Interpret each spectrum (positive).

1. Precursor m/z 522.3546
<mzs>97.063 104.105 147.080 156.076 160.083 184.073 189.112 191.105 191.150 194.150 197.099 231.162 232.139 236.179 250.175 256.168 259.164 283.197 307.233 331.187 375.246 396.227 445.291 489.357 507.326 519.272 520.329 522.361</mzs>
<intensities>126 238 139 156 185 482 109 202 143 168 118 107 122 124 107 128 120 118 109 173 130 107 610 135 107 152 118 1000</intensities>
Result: Fragments are those of a lysophosphatidylcholine. Mass fits LPC 18:1, C26H52NO7P, as [M+H]+. Retention 6.0 min.
Peak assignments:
  522.361 precursor
  331.187 C13H32O7P+
  191.105 C12H15O2+
  189.112 C9H17O4+
  184.073 C5H15NO4P+
  147.080 C10H11O+
  97.063 C6H9O+

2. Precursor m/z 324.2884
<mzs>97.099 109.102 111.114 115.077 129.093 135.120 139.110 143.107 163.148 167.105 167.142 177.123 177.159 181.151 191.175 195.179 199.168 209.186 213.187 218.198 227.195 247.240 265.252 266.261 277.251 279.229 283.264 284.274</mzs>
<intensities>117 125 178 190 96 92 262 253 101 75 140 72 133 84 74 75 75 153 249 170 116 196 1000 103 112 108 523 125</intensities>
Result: Ion formula C20H38NO2+; adduct and structure open. (p = 0.95). Retention 7.8 min.
Peak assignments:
  283.264 C18H35O2+ (C2H3N lost)
  277.251 C19H33O+ (CH5NO lost)
  265.252 C18H33O+ (C2H5NO lost)
  247.240 C18H31+ (C2H7NO2 lost)
  199.168 C12H23O2+
  167.142 C11H19O+
  167.105 C10H15O2+
  163.148 C12H19+
  143.107 C8H15O2+
  109.102 C8H13+

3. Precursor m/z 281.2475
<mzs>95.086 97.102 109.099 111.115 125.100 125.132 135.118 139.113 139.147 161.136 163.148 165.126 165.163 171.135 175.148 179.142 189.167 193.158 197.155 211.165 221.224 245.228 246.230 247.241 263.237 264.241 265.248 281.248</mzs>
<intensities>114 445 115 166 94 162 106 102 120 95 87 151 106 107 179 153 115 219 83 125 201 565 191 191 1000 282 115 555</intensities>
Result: Ion formula C18H33O2+; adduct and structure open. (p = 1.00). Retention 7.3 min.
Peak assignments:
  281.248 precursor
  263.237 C18H31O+ (H2O lost)
  245.228 C18H29+ (2 H2O lost)
  221.224 C16H29+ (C2H4O2 lost)
  193.158 C13H21O+ (C5H12O lost)
  179.142 C12H19O+
  165.163 C12H21+
  165.126 C11H17O+
  163.148 C12H19+
  139.147 C10H19+
  135.118 C10H15+
  125.132 C9H17+
  111.115 C8H15+
  97.102 C7H13+
  95.086 C7H11+

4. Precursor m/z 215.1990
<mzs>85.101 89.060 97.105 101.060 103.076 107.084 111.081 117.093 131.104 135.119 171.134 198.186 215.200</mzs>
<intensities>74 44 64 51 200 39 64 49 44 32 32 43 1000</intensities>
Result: Likely formula C13H26O2 ([M+H]+, ion C13H27O2+). (p = 0.94). Retention 6.7 min.
Peak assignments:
  215.200 precursor
  111.081 C7H11O+
  107.084 C8H11+
  103.076 C5H11O2+
  101.060 C5H9O2+
  85.101 C6H13+
Possible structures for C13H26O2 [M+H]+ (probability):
  Methyl laurate, CCCCCCCCCCCC(=O)OC, p=0.43
  Ethyl undecanoate, CCCCCCCCCCC(=O)OCC, p=0.13
  none of these, p=0.44

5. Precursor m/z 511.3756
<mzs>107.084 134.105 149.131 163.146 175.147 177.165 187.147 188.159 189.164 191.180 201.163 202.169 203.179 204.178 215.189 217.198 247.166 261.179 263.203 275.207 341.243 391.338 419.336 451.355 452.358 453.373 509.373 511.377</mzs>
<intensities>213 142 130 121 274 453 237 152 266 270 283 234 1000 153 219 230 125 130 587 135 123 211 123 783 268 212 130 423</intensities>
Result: Ion formula C33H51O4+; adduct and structure open. (p = 0.96). Retention 8.1 min.
Peak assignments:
  453.373 C31H49O2+ (C2H2O2 lost)
  451.355 C31H47O2+ (C2H4O2 lost)
  391.338 C29H43+
  203.179 C15H23+
  201.163 C15H21+
  191.180 C14H23+
  189.164 C14H21+
  187.147 C14H19+
  175.147 C13H19+
  149.131 C11H17+
  107.084 C8H11+

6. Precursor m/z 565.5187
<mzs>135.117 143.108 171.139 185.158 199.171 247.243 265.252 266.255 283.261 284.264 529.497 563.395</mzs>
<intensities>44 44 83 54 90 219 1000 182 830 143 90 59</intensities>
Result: Ion formula C36H69O4+; adduct and structure open. Class: Fatty Acyls. (p = 1.00). Retention 7.8 min.
Peak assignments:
  529.497 C36H65O2+ (2 H2O lost)
  283.261 C18H35O2+
  265.252 C18H33O+
  247.243 C18H31+
  199.171 C12H23O2+
  135.117 C10H15+

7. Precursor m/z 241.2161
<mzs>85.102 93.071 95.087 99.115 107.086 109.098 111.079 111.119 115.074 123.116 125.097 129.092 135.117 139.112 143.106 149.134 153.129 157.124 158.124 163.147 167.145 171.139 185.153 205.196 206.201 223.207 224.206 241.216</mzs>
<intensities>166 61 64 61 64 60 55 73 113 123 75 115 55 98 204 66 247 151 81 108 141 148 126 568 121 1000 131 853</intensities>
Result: Likely formula C15H28O2 ([M+H]+, ion C15H29O2+). (p = 0.93). Retention 6.8 min.
Peak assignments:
  241.216 precursor
  223.207 C15H27O+ (H2O lost)
  205.196 C15H25+ (2 H2O lost)
  185.153 C11H21O2+ (C4H8 lost)
  171.139 C10H19O2+ (C5H10 lost)
  163.147 C12H19+ (C3H10O2 lost)
  143.106 C8H15O2+ (C7H14 lost)
  139.112 C9H15O+
  129.092 C7H13O2+
  125.097 C8H13O+
  123.116 C9H15+
  115.074 C6H11O2+
  111.079 C7H11O+
  107.086 C8H11+
  93.071 C7H9+
  85.102 C6H13+

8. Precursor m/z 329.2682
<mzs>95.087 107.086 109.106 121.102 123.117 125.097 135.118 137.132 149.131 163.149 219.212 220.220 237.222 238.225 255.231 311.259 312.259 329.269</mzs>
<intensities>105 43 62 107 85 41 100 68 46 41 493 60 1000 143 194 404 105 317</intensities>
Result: Ion formula C19H37O4+; adduct and structure open. (p = 1.00). Retention 6.8 min.
Peak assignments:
  329.269 precursor
  311.259 C19H35O3+ (H2O lost)
  255.231 C16H31O2+ (C3H6O2 lost)
  237.222 C16H29O+ (C3H8O3 lost)
  219.212 C16H27+
  163.149 C12H19+
  137.132 C10H17+
  125.097 C8H13O+
  123.117 C9H15+
  121.102 C9H13+
  107.086 C8H11+
  95.087 C7H11+

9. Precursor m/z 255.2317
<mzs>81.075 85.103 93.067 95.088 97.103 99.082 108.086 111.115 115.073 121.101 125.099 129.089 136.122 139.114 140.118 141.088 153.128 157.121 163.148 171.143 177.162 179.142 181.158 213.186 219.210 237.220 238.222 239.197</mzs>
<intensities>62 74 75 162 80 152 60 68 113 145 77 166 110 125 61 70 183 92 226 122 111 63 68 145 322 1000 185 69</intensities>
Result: Ion formula C16H31O2+; adduct and structure open. (p = 1.00). Retention 6.1 min.
Peak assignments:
  237.220 C16H29O+ (H2O lost)
  219.210 C16H27+ (2 H2O lost)
  213.186 C13H25O2+ (C3H6 lost)
  181.158 C12H21O+ (C4H10O lost)
  157.121 C9H17O2+ (C7H14 lost)
  153.128 C10H17O+
  121.101 C9H13+

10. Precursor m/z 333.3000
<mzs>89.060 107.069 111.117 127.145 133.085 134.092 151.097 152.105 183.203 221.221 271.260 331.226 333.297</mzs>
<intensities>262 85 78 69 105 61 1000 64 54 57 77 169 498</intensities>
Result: Likely formula C19H40O4 ([M+H]+, ion C19H41O4+). Class: Organooxygen compounds. (p = 0.92). Retention 7.1 min.
Peak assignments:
  333.297 precursor
  151.097 C6H15O4+
  111.117 C8H15+
  107.069 C4H11O3+
Possible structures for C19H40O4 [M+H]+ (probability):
  2-[2-(2-tridecoxyethoxy)ethoxy]ethanol, CCCCCCCCCCCCCOCCOCCOCCO, p=0.48
  2-[2-[2-(11-methyldodecoxy)ethoxy]ethoxy]ethanol, CC(C)CCCCCCCCCCOCCOCCOCCO, p=0.09
  2-[2-(2-tridecan-2-yloxyethoxy)ethoxy]ethanol, CCCCCCCCCCCC(C)OCCOCCOCCO, p=0.04
  none of these, p=0.39

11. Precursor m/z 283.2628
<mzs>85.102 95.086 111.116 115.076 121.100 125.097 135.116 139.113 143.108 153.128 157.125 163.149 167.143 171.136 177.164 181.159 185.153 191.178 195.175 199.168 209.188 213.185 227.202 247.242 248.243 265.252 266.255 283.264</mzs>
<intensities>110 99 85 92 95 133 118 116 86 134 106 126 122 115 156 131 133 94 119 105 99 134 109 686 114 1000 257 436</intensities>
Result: Ion formula C18H35O2+; adduct and structure open. (p = 1.00). Retention 7.8 min.
Peak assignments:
  283.264 precursor
  265.252 C18H33O+ (H2O lost)
  247.242 C18H31+ (2 H2O lost)
  227.202 C14H27O2+ (C4H8 lost)
  213.185 C13H25O2+ (C5H10 lost)
  209.188 C14H25O+ (C4H10O lost)
  199.168 C12H23O2+ (C6H12 lost)
  195.175 C13H23O+ (C5H12O lost)
  185.153 C11H21O2+ (C7H14 lost)
  181.159 C12H21O+
  171.136 C10H19O2+
  167.143 C11H19O+
  153.128 C10H17O+
  139.113 C9H15O+
  135.116 C10H15+
  125.097 C8H13O+
  121.100 C9H13+
  115.076 C6H11O2+
  111.116 C8H15+
  95.086 C7H11+
  85.102 C6H13+

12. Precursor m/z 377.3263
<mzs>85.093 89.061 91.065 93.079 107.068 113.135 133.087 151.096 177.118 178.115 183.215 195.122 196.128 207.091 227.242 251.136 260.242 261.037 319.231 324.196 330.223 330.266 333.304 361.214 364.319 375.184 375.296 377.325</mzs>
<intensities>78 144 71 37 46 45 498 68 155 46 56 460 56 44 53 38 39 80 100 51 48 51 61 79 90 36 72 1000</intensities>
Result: Likely formula C21H44O5 ([M+H]+, ion C21H45O5+). Class: Organooxygen compounds. (p = 0.93). Retention 7.1 min.
Peak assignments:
  377.325 precursor
  195.122 C8H19O5+
  151.096 C6H15O4+
Possible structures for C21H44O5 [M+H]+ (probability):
  2-[2-[2-(2-tridecoxyethoxy)ethoxy]ethoxy]ethanol, CCCCCCCCCCCCCOCCOCCOCCOCCO, p=0.38
  2-[2-[2-(2-tridecan-7-yloxyethoxy)ethoxy]ethoxy]ethanol, CCCCCCC(CCCCCC)OCCOCCOCCOCCO, p=0.05
  2-[2-[2-(2-tridecan-6-yloxyethoxy)ethoxy]ethoxy]ethanol, CCCCCCCC(CCCCC)OCCOCCOCCOCCO, p=0.05
  1-[2-[2-[2-(2-hexoxyethoxy)ethoxy]ethoxy]ethoxy]heptane, CCCCCCCOCCOCCOCCOCCOCCCCCC, p=0.04
  2-[2-[2-(2-tridecan-5-yloxyethoxy)ethoxy]ethoxy]ethanol, CCCCCCCCC(CCCC)OCCOCCOCCOCCO, p=0.04
  none of these, p=0.44

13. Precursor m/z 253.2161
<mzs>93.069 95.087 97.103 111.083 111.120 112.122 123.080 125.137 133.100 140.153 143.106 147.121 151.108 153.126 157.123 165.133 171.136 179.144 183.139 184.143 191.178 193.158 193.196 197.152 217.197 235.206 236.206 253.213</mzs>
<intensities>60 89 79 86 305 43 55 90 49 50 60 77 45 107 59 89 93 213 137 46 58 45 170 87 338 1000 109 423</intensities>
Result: Ion formula C16H29O2+; adduct and structure open. (p = 0.99). Retention 6.8 min.
Peak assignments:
  253.213 precursor
  235.206 C16H27O+ (H2O lost)
  197.152 C12H21O2+ (C4H8 lost)
  193.196 C14H25+ (C2H4O2 lost)
  193.158 C13H21O+ (C3H8O lost)
  191.178 C14H23+ (C2H6O2 lost)
  183.139 C11H19O2+ (C5H10 lost)
  171.136 C10H19O2+ (C6H10 lost)
  157.123 C9H17O2+ (C7H12 lost)
  153.126 C10H17O+
  143.106 C8H15O2+
  133.100 C10H13+
  123.080 C8H11O+
  95.087 C7H11+
  93.069 C7H9+

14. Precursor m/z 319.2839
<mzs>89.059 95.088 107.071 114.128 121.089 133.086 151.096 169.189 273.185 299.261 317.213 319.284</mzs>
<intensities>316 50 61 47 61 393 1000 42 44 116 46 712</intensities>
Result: Ion formula C18H39O4+; adduct and structure open. Class: Organooxygen compounds. Possibly formed in the source. (p = 1.00). Retention 6.7 min.
Peak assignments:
  319.284 precursor
  151.096 C6H15O4+
  107.071 C4H11O3+

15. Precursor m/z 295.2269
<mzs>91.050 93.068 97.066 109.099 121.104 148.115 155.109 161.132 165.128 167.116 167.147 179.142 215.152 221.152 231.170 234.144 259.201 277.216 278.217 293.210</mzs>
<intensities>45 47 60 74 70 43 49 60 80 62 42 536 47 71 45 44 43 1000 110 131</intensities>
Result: Likely formula C18H30O3 ([M+H]+, ion C18H31O3+). Class: Fatty Acyls. (p = 0.90). Retention 6.1 min.
Peak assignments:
  277.216 C18H29O2+ (H2O lost)
  221.152 C14H21O2+ (C4H10O lost)
  179.142 C12H19O+
  165.128 C11H17O+
  161.132 C12H17+
  97.066 C6H9O+

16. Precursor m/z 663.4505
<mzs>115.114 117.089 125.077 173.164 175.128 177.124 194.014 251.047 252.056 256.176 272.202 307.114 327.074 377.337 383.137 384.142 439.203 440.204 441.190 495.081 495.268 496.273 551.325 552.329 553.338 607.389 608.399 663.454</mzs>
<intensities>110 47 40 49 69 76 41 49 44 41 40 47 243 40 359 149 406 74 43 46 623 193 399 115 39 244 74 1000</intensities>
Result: Tentative: Tris(2,4-di-tert-butylphenyl)phosphate (C42H63O4P, [M+H]+), CC(C)(C)c1ccc(OP(=O)(Oc2ccc(C(C)(C)C)cc2C(C)(C)C)Oc2ccc(C(C)(C)C)cc2C(C)(C)C)c(C(C)(C)C)c1, or a close isomer. (Organic phosphoric acids and derivatives). Retention 9.2 min.
Peak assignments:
  663.454 precursor
  607.389 C38H56O4P+ (C4H8 lost)
  551.325 C34H48O4P+
  495.268 C30H40O4P+
  439.203 C26H32O4P+
  383.137 C22H24O4P+

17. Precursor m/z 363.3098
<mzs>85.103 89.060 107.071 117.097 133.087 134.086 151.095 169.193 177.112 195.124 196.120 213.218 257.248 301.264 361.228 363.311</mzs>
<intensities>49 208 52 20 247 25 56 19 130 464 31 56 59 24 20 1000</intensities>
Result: Level 3: C20H42O5 | [M+H]+ | 3,6,9,12-Tetraoxatetracosan-1-ol or isomer | CCCCCCCCCCCCOCCOCCOCCOCCO Branching and double-bond position are not determined by this spectrum. Retention 6.7 min.
Peak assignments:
  363.311 precursor
  257.248 C16H33O2+
  195.124 C8H19O5+

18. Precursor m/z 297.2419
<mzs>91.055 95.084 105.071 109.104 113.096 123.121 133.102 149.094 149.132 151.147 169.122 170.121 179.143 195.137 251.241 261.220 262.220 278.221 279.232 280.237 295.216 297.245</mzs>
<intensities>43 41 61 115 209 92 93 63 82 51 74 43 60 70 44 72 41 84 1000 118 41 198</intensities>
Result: Ion formula C18H33O3+; adduct and structure open. (p = 1.00). Retention 6.3 min.
Peak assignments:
  297.245 precursor
  279.232 C18H31O2+ (H2O lost)
  261.220 C18H29O+ (2 H2O lost)
  195.137 C12H19O2+
  179.143 C12H19O+
  169.122 C10H17O2+
  151.147 C11H19+
  149.132 C11H17+
  113.096 C7H13O+
  91.055 C7H7+

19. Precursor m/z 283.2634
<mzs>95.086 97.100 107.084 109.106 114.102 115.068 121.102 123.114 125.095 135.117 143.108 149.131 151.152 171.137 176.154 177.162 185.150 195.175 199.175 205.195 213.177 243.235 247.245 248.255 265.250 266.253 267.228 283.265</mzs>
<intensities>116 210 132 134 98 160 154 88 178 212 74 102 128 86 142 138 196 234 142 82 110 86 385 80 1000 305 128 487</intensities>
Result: Ion formula C18H35O2+; adduct and structure open. (p = 1.00). Retention 6.5 min.
Peak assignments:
  283.265 precursor
  265.250 C18H33O+ (H2O lost)
  205.195 C15H25+ (C3H10O2 lost)
  195.175 C13H23O+ (C5H12O lost)
  171.137 C10H19O2+
  149.131 C11H17+
  143.108 C8H15O2+
  135.117 C10H15+
  125.095 C8H13O+
  121.102 C9H13+
  107.084 C8H11+
  97.100 C7H13+
  95.086 C7H11+

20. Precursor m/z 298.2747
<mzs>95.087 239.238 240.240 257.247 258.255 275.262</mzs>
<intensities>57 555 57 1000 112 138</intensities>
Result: Ion formula C18H36NO2+; adduct and structure open. (p = 0.95). Retention 7.6 min.
Peak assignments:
  257.247 C16H33O2+ (C2H3N lost)
  239.238 C16H31O+ (C2H5NO lost)
  95.087 C7H11+

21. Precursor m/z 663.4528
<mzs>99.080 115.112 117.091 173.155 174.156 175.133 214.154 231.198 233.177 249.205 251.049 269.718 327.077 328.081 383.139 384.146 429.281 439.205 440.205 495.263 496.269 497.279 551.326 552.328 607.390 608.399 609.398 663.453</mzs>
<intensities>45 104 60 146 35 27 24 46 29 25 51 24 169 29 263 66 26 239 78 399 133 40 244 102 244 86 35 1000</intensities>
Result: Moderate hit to Tris(2,4-di-tert-butylphenyl)phosphate, CC(C)(C)c1ccc(OP(=O)(Oc2ccc(C(C)(C)C)cc2C(C)(C)C)Oc2ccc(C(C)(C)C)cc2C(C)(C)C)c(C(C)(C)C)c1; C42H63O4P as [M+H]+. The formula is firmer than the structure. (Organic acids and derivatives > Organic phosphoric acids and derivatives). Retention 9.2 min.
Peak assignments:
  663.453 precursor
  607.390 C38H56O4P+ (C4H8 lost)
  551.326 C34H48O4P+
  497.279 C30H42O4P+
  495.263 C30H40O4P+
  439.205 C26H32O4P+
  383.139 C22H24O4P+

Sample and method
Species: Homo sapiens
Mass spectrometer: maXis
Preparation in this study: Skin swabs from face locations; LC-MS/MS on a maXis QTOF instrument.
Sample metadata: treatment: Colgate facial cleanser; time: day 1, 24 hours after first use; material: facial skin swab
Title: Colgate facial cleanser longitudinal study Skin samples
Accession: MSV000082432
